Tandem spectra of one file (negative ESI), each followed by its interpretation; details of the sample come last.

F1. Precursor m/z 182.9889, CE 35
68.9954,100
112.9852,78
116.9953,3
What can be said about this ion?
Ion formula C3HF6O2-; adduct and structure open. Confidence 0.92. Retention 349 s.
Peaks: m/z 68.9954 CF3- (loss of C2HF3O2); m/z 112.9852 C2F3O2- (loss of CHF3)

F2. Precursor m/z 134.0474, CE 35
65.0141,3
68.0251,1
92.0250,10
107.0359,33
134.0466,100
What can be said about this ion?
Best structure, with high confidence: Adenine, Nc1nc[nH]c2ncnc1-2 (C5H5N5, [M-H]-). Confidence 0.95. Retention 350 s.
Peaks: m/z 65.0141 C3HN2- (loss of C2H3N3); m/z 92.0250 C4H2N3- (loss of CH2N2); m/z 107.0359 C4H3N4- (loss of HCN); m/z 134.0466 C5H4N5- (precursor)
Ranked candidates for C5H5N5 [M-H]-: Adenine, Nc1nc[nH]c2ncnc1-2 (95%); other (5%)

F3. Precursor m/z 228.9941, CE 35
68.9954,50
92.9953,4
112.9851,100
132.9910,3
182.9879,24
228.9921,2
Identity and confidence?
Ion formula C4H3F6O4-; adduct and structure open. Confidence 0.99. Retention 351 s.
Peaks: m/z 68.9954 CF3- (loss of C3H3F3O4); m/z 92.9953 C3F3- (loss of CH3F3O4); m/z 112.9851 C2F3O2- (loss of C2H3F3O2); m/z 182.9879 C3HF6O2- (loss of CH2O2); m/z 228.9921 C4H3F6O4- (precursor)

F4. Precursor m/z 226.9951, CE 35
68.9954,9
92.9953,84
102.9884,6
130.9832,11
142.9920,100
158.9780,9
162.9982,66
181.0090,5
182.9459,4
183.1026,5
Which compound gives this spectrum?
Ion formula C5H2F7O2-; adduct and structure open. Confidence 0.99. Retention 351 s.
Peaks: m/z 68.9954 CF3- (loss of C4H2F4O2); m/z 92.9953 C3F3- (loss of C2H2F4O2); m/z 142.9920 C4F5- (loss of CH2F2O2); m/z 162.9982 C4HF6- (loss of CHFO2)

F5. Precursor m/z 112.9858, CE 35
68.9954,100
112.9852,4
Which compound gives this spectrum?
Ion formula C2F3O2-; adduct and structure open. Possibly formed in the source. Confidence 0.91. Retention 352 s.
Peaks: m/z 68.9954 CF3- (loss of CO2); m/z 112.9852 C2F3O2- (precursor)

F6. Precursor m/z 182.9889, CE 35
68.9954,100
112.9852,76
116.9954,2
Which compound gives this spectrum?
Ion formula C3HF6O2-; adduct and structure open. Likely class: Organooxygen compounds. Confidence 0.92. Retention 352 s.
Peaks: m/z 68.9954 CF3- (loss of C2HF3O2); m/z 112.9852 C2F3O2- (loss of CHF3)

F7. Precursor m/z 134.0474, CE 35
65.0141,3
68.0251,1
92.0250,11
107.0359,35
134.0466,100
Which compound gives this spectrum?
Best structure, with high confidence: Adenine, Nc1nc[nH]c2ncnc1-2 (C5H5N5, [M-H]-). Confidence 0.95. Retention 353 s.
Peaks: m/z 65.0141 C3HN2- (loss of C2H3N3); m/z 92.0250 C4H2N3- (loss of CH2N2); m/z 107.0359 C4H3N4- (loss of HCN); m/z 134.0466 C5H4N5- (precursor)
Ranked candidates for C5H5N5 [M-H]-: Adenine, Nc1nc[nH]c2ncnc1-2 (95%); other (5%)

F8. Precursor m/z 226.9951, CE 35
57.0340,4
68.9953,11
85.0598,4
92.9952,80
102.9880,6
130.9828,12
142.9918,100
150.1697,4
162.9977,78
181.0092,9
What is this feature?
Ion formula C5H2F7O2-; adduct and structure open. Confidence 0.99. Retention 355 s.
Peaks: m/z 68.9953 CF3- (loss of C4H2F4O2); m/z 92.9952 C3F3- (loss of C2H2F4O2); m/z 142.9918 C4F5- (loss of CH2F2O2); m/z 162.9977 C4HF6- (loss of CHFO2)

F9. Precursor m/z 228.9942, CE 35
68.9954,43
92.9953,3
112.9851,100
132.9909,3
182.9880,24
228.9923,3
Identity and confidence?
Ion formula C4H3F6O4-; adduct and structure open. Confidence 0.99. Retention 355 s.
Peaks: m/z 68.9954 CF3- (loss of C3H3F3O4); m/z 112.9851 C2F3O2- (loss of C2H3F3O2); m/z 182.9880 C3HF6O2- (loss of CH2O2); m/z 228.9923 C4H3F6O4- (precursor)

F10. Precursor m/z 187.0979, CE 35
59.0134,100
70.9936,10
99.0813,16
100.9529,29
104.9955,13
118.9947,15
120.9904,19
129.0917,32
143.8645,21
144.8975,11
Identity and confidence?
Ion formula C9H15O4-; adduct and structure open. Confidence 0.95. Retention 355 s.
Peaks: m/z 59.0134 C2H3O2- (loss of C7H12O2); m/z 99.0813 C6H11O- (loss of C3H4O3); m/z 129.0917 C7H13O2- (loss of C2H2O2)

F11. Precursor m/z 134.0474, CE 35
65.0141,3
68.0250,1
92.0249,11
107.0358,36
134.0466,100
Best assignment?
Best structure, with high confidence: Adenine, Nc1nc[nH]c2ncnc1-2 (C5H5N5, [M-H]-). Confidence 0.95. Retention 356 s.
Peaks: m/z 65.0141 C3HN2- (loss of C2H3N3); m/z 92.0249 C4H2N3- (loss of CH2N2); m/z 107.0358 C4H3N4- (loss of HCN); m/z 134.0466 C5H4N5- (precursor)
Ranked candidates for C5H5N5 [M-H]-: Adenine, Nc1nc[nH]c2ncnc1-2 (95%); other (5%)

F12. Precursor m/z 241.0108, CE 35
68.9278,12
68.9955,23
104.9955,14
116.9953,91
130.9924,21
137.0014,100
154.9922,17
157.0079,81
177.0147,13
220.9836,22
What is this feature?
Ion formula C6H4F7O2-; adduct and structure open. Confidence 1.00. Retention 356 s.
Peaks: m/z 68.9955 CF3- (loss of C5H4F4O2); m/z 104.9955 C4F3- (loss of C2H4F4O2); m/z 116.9953 C5F3- (loss of CH4F4O2); m/z 137.0014 C5HF4- (loss of CH3F3O2); m/z 157.0079 C5H2F5- (loss of CH2F2O2); m/z 177.0147 C5H3F6- (loss of CHFO2)

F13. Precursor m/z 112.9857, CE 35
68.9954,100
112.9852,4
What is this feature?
Ion formula C2F3O2-; adduct and structure open. Possibly formed in the source. Confidence 0.98. Retention 357 s.
Peaks: m/z 68.9954 CF3- (loss of CO2); m/z 112.9852 C2F3O2- (precursor)

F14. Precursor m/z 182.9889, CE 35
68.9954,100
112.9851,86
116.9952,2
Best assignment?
Ion formula C3HF6O2-; adduct and structure open. Confidence 0.92. Retention 358 s.
Peaks: m/z 68.9954 CF3- (loss of C2HF3O2); m/z 112.9851 C2F3O2- (loss of CHF3)

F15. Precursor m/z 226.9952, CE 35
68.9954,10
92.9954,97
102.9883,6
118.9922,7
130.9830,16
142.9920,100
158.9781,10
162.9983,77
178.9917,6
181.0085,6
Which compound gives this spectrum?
Ion formula C5H2F7O2-; adduct and structure open. Confidence 0.99. Retention 358 s.
Peaks: m/z 68.9954 CF3- (loss of C4H2F4O2); m/z 92.9954 C3F3- (loss of C2H2F4O2); m/z 142.9920 C4F5- (loss of CH2F2O2); m/z 162.9983 C4HF6- (loss of CHFO2)

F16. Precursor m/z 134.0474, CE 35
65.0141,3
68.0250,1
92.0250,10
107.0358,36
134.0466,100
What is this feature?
Level 2: Adenine | C5H5N5 | [M-H]- | Nc1ncnc2[nH]cnc12. Retention 359 s.
Peaks: m/z 65.0141 C3HN2- (loss of C2H3N3); m/z 92.0250 C4H2N3- (loss of CH2N2); m/z 107.0358 C4H3N4- (loss of HCN); m/z 134.0466 C5H4N5- (precursor)

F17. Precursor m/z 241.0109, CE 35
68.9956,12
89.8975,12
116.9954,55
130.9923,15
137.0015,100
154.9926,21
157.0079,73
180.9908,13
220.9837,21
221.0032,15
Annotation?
Ion formula C6H4F7O2-; adduct and structure open. Confidence 1.00. Retention 359 s.
Peaks: m/z 68.9956 CF3- (loss of C5H4F4O2); m/z 116.9954 C5F3- (loss of CH4F4O2); m/z 137.0015 C5HF4- (loss of CH3F3O2); m/z 157.0079 C5H2F5- (loss of CH2F2O2); m/z 221.0032 C6H3F6O2- (loss of HF)

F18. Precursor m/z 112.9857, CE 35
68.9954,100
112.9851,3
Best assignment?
Ion formula C2F3O2-; adduct and structure open. Possibly formed in the source. Confidence 0.91. Retention 360 s.
Peaks: m/z 68.9954 CF3- (loss of CO2); m/z 112.9851 C2F3O2- (precursor)

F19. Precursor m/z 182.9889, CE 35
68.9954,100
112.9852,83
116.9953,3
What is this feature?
Ion formula C3HF6O2-; adduct and structure open. Confidence 0.92. Retention 361 s.
Peaks: m/z 68.9954 CF3- (loss of C2HF3O2); m/z 112.9852 C2F3O2- (loss of CHF3)

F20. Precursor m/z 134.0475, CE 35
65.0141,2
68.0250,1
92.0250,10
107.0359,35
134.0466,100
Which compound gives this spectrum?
Best structure, with high confidence: Adenine, Nc1nc[nH]c2ncnc1-2 (C5H5N5, [M-H]-). Confidence 0.95. Retention 361 s.
Peaks: m/z 65.0141 C3HN2- (loss of C2H3N3); m/z 92.0250 C4H2N3- (loss of CH2N2); m/z 107.0359 C4H3N4- (loss of HCN); m/z 134.0466 C5H4N5- (precursor)
Ranked candidates for C5H5N5 [M-H]-: Adenine, Nc1nc[nH]c2ncnc1-2 (95%); other (5%)

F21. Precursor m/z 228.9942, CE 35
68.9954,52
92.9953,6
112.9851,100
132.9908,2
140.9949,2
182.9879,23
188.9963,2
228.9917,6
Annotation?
Ion formula C4H3F6O4-; adduct and structure open. Confidence 0.99. Retention 361 s.
Peaks: m/z 68.9954 CF3- (loss of C3H3F3O4); m/z 92.9953 C3F3- (loss of CH3F3O4); m/z 112.9851 C2F3O2- (loss of C2H3F3O2); m/z 182.9879 C3HF6O2- (loss of CH2O2); m/z 228.9917 C4H3F6O4- (precursor)

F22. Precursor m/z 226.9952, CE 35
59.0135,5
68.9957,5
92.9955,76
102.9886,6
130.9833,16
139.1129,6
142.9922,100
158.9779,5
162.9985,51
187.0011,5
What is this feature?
Ion formula C5H2F7O2-; adduct and structure open. Confidence 0.99. Retention 362 s.
Peaks: m/z 68.9957 CF3- (loss of C4H2F4O2); m/z 92.9955 C3F3- (loss of C2H2F4O2); m/z 142.9922 C4F5- (loss of CH2F2O2); m/z 162.9985 C4HF6- (loss of CHFO2)

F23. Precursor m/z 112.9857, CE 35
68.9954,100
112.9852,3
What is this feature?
Ion formula C2F3O2-; adduct and structure open. Possibly formed in the source. Confidence 0.91. Retention 363 s.
Peaks: m/z 68.9954 CF3- (loss of CO2); m/z 112.9852 C2F3O2- (precursor)

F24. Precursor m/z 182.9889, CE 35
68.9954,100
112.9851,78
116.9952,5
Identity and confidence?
Ion formula C3HF6O2-; adduct and structure open. Likely class: Organooxygen compounds. Confidence 0.92. Retention 364 s.
Peaks: m/z 68.9954 CF3- (loss of C2HF3O2); m/z 112.9851 C2F3O2- (loss of CHF3)

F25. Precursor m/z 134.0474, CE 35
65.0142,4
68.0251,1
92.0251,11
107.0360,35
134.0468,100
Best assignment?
Best structure, with high confidence: Adenine, Nc1nc[nH]c2ncnc1-2 (C5H5N5, [M-H]-). Confidence 0.95. Retention 364 s.
Peaks: m/z 65.0142 C3HN2- (loss of C2H3N3); m/z 92.0251 C4H2N3- (loss of CH2N2); m/z 107.0360 C4H3N4- (loss of HCN); m/z 134.0468 C5H4N5- (precursor)
Ranked candidates for C5H5N5 [M-H]-: Adenine, Nc1nc[nH]c2ncnc1-2 (95%); other (5%)

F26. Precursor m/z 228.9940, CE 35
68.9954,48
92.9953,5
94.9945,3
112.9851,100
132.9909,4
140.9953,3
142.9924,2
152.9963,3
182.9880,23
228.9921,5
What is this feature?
Ion formula C4H3F6O4-; adduct and structure open. Likely class: Organooxygen compounds. Confidence 0.99. Retention 365 s.
Peaks: m/z 68.9954 CF3- (loss of C3H3F3O4); m/z 92.9953 C3F3- (loss of CH3F3O4); m/z 112.9851 C2F3O2- (loss of C2H3F3O2); m/z 182.9880 C3HF6O2- (loss of CH2O2); m/z 228.9921 C4H3F6O4- (precursor)

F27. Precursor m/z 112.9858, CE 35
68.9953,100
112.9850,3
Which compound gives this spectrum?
Ion formula C2F3O2-; adduct and structure open. Possibly formed in the source. Confidence 0.91. Retention 366 s.
Peaks: m/z 68.9953 CF3- (loss of CO2); m/z 112.9850 C2F3O2- (precursor)

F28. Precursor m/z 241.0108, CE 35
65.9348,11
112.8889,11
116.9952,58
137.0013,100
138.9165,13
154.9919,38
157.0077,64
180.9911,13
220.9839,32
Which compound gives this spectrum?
Ion formula C6H4F7O2-; adduct and structure open. Confidence 1.00. Retention 366 s.
Peaks: m/z 116.9952 C5F3- (loss of CH4F4O2); m/z 137.0013 C5HF4- (loss of CH3F3O2); m/z 154.9919 C5F5- (loss of CH4F2O2); m/z 157.0077 C5H2F5- (loss of CH2F2O2)

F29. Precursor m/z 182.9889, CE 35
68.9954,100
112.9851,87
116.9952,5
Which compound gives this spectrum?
Ion formula C3HF6O2-; adduct and structure open. Likely class: Organooxygen compounds. Confidence 0.92. Retention 367 s.
Peaks: m/z 68.9954 CF3- (loss of C2HF3O2); m/z 112.9851 C2F3O2- (loss of CHF3)

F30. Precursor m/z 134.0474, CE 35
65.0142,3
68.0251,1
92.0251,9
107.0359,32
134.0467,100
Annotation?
Best structure, with high confidence: Adenine, Nc1nc[nH]c2ncnc1-2 (C5H5N5, [M-H]-). Confidence 0.95. Retention 367 s.
Peaks: m/z 65.0142 C3HN2- (loss of C2H3N3); m/z 92.0251 C4H2N3- (loss of CH2N2); m/z 107.0359 C4H3N4- (loss of HCN); m/z 134.0467 C5H4N5- (precursor)
Ranked candidates for C5H5N5 [M-H]-: Adenine, Nc1nc[nH]c2ncnc1-2 (95%); other (5%)

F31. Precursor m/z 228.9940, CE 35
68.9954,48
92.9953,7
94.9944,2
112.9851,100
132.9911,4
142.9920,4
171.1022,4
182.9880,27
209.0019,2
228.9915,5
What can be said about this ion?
Ion formula C4H3F6O4-; adduct and structure open. Confidence 0.99. Retention 368 s.
Peaks: m/z 68.9954 CF3- (loss of C3H3F3O4); m/z 92.9953 C3F3- (loss of CH3F3O4); m/z 112.9851 C2F3O2- (loss of C2H3F3O2); m/z 132.9911 C2HF4O2- (loss of C2H2F2O2); m/z 142.9920 C4F5- (loss of H3FO4); m/z 182.9880 C3HF6O2- (loss of CH2O2); m/z 228.9915 C4H3F6O4- (precursor)

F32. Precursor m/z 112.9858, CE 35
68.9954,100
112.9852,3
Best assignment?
Ion formula C2F3O2-; adduct and structure open. Likely class: Carboxylic acids and derivatives. Possibly formed in the source. Confidence 0.97. Retention 369 s.
Peaks: m/z 68.9954 CF3- (loss of CO2); m/z 112.9852 C2F3O2- (precursor)

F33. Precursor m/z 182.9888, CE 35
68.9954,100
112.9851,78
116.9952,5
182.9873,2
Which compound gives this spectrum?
Ion formula C3HF6O2-; adduct and structure open. Confidence 0.92. Retention 369 s.
Peaks: m/z 68.9954 CF3- (loss of C2HF3O2); m/z 112.9851 C2F3O2- (loss of CHF3); m/z 182.9873 C3HF6O2- (precursor)

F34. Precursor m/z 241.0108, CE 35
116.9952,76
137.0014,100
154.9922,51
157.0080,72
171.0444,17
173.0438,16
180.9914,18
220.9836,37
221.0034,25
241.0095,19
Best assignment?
Ion formula C6H4F7O2-; adduct and structure open. Confidence 1.00. Retention 369 s.
Peaks: m/z 116.9952 C5F3- (loss of CH4F4O2); m/z 137.0014 C5HF4- (loss of CH3F3O2); m/z 157.0080 C5H2F5- (loss of CH2F2O2); m/z 221.0034 C6H3F6O2- (loss of HF); m/z 241.0095 C6H4F7O2- (precursor)

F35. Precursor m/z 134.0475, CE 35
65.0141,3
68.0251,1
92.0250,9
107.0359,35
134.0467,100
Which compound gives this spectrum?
Best structure, with high confidence: Adenine, Nc1nc[nH]c2ncnc1-2 (C5H5N5, [M-H]-). Confidence 0.95. Retention 370 s.
Peaks: m/z 65.0141 C3HN2- (loss of C2H3N3); m/z 92.0250 C4H2N3- (loss of CH2N2); m/z 107.0359 C4H3N4- (loss of HCN); m/z 134.0467 C5H4N5- (precursor)
Ranked candidates for C5H5N5 [M-H]-: Adenine, Nc1nc[nH]c2ncnc1-2 (95%); other (5%)

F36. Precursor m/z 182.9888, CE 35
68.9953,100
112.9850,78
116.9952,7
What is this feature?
Ion formula C3HF6O2-; adduct and structure open. Confidence 0.92. Retention 372 s.
Peaks: m/z 68.9953 CF3- (loss of C2HF3O2); m/z 112.9850 C2F3O2- (loss of CHF3)

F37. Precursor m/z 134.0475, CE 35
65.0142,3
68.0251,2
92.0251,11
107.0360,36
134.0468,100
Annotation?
Best structure, with high confidence: Adenine, Nc1nc[nH]c2ncnc1-2 (C5H5N5, [M-H]-). Confidence 0.95. Retention 373 s.
Peaks: m/z 65.0142 C3HN2- (loss of C2H3N3); m/z 92.0251 C4H2N3- (loss of CH2N2); m/z 107.0360 C4H3N4- (loss of HCN); m/z 134.0468 C5H4N5- (precursor)
Ranked candidates for C5H5N5 [M-H]-: Adenine, Nc1nc[nH]c2ncnc1-2 (95%); other (5%)

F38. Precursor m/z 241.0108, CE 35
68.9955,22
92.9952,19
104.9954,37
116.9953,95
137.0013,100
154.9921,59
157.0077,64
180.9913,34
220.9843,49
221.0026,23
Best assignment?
Ion formula C6H4F7O2-; adduct and structure open. Confidence 1.00. Retention 373 s.
Peaks: m/z 68.9955 CF3- (loss of C5H4F4O2); m/z 92.9952 C3F3- (loss of C3H4F4O2); m/z 104.9954 C4F3- (loss of C2H4F4O2); m/z 116.9953 C5F3- (loss of CH4F4O2); m/z 137.0013 C5HF4- (loss of CH3F3O2); m/z 154.9921 C5F5- (loss of CH4F2O2); m/z 157.0077 C5H2F5- (loss of CH2F2O2); m/z 221.0026 C6H3F6O2- (loss of HF)

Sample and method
Organism or sample type: Homo sapiens
Acquired on: Thermo Orbitrap Fusion Lumos Tribrid
Preparation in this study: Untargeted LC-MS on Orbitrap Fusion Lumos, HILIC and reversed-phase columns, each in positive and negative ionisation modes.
Material: pre-infusion CD19 CAR-T cells
Method: reversed-phase negative mode
Clinical group: leukemia
Run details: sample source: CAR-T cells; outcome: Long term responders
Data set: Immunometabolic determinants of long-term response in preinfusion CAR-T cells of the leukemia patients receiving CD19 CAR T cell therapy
